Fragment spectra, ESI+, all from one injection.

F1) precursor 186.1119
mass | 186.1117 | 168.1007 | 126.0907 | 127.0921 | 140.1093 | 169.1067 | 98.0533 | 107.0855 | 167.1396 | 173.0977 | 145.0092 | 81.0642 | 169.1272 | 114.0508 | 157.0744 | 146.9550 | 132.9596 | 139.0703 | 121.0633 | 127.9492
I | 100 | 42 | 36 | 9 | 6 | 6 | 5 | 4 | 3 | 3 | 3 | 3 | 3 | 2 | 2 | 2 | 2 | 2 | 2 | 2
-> Ion C9H16NO3+, likely [M+H]+ of C9H15NO3; structure open. Elutes at 130 s.
Assigned peaks: 186.1117 C9H16NO3+ (precursor) | 168.1007 C9H14NO2+ (loss of H2O) | 126.0907 C7H12NO+ (loss of C2H4O2) | 121.0633 C8H9O+ (loss of CH7NO2) | 107.0855 C8H11+ (loss of CH5NO3)
Possible structures for C9H15NO3 [M+H]+ (probability): Ecgonine, CN1C2CCC1C(C(=O)O)C(O)C2 (0.19) | something else (0.81)

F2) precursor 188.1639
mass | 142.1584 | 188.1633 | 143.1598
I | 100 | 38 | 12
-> Ion C10H22NO2+, likely [M+H]+ of C10H21NO2; structure open. Elutes at 166 s.
Assigned peaks: 188.1633 C10H22NO2+ (precursor) | 142.1584 C9H20N+ (loss of CH2O2)

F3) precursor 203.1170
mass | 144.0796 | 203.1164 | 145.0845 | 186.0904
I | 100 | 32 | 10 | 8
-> Ion C12H15N2O+, likely [M+H]+ of C12H14N2O; structure open. Elutes at 165 s.
Assigned peaks: 203.1164 C12H15N2O+ (precursor) | 186.0904 C12H12NO+ (loss of NH3) | 144.0796 C10H10N+ (loss of C2H5NO)
Possible structures for C12H14N2O [M+H]+ (probability): N-Acetyltryptamine, CC(=O)NCCc1c[nH]c2ccccc12 (0.19) | something else (0.81)

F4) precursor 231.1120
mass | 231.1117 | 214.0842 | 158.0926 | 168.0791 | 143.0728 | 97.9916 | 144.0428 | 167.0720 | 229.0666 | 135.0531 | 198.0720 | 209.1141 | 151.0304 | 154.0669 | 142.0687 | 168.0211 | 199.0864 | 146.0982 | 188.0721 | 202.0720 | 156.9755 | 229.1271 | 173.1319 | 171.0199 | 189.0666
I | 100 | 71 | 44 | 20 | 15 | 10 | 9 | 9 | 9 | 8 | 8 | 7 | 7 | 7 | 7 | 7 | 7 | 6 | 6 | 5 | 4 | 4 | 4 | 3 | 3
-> Ion formula C13H15N2O2+; adduct and structure open. Elutes at 106 s.
Assigned peaks: 231.1117 C13H15N2O2+ (precursor) | 214.0842 C13H12NO2+ (loss of NH3) | 199.0864 C12H11N2O+ (loss of CH4O) | 168.0791 C12H10N+ (loss of CH5NO2) | 167.0720 C12H9N+• | 144.0428 C9H6NO+ (loss of C4H9NO) | 143.0728 C10H9N+•
Possible structures for C13H14N2O2 [M+H]+ (probability): Tetrahydroharman-3-carboxylic acid, CC1NC(C(=O)O)Cc2c1[nH]c1ccccc21 (0.13) | something else (0.87)

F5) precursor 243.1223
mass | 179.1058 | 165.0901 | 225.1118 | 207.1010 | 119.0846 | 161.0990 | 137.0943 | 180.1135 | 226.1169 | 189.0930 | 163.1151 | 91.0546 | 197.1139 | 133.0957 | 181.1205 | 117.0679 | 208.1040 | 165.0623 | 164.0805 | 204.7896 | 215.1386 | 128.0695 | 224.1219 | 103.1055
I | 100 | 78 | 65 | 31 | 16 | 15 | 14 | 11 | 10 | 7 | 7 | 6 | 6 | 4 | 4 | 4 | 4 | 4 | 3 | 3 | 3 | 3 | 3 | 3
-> Ion C12H19O5+, likely [M+H]+ of C12H18O5; structure open. Elutes at 151 s.
Assigned peaks: 225.1118 C12H17O4+ (loss of H2O) | 207.1010 C12H15O3+ (loss of 2 H2O) | 180.1135 C11H16O2+• | 179.1058 C11H15O2+ (loss of CH2O2 + H2O) | 165.0901 C10H13O2+ (loss of C2H6O3) | 119.0846 C9H11+ | 91.0546 C7H7+
Possible structures for C12H18O5 [M+H]+ (probability): O=C(O)CCC12CCCCC1(O)OC(=O)CC2 (0.10) | O=C(O)CCC1(CCC(=O)O)CCCCC1=O (0.09) | O=C(O)CCCCC1C(=O)CCC1CC(=O)O (in silico) (0.07) | CC1CCC(CC(=O)O)C(CCC(=O)O)C1=O (0.05) | 3-[3-(2-carboxyethyl)-2-oxocyclohexyl]propanoic acid, O=C(O)CCC1CCCC(CCC(=O)O)C1=O (0.04) | something else (0.65)

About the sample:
Species: Homo sapiens
Mass spectrometer: maXis
Material: feces
Clinical group: healthy
Extract: methanol-water (1:1)
Method: reverse phase C18, ESI positive, maXis II
Dataset: twin study
Tags: fecal, NAFLD, twins
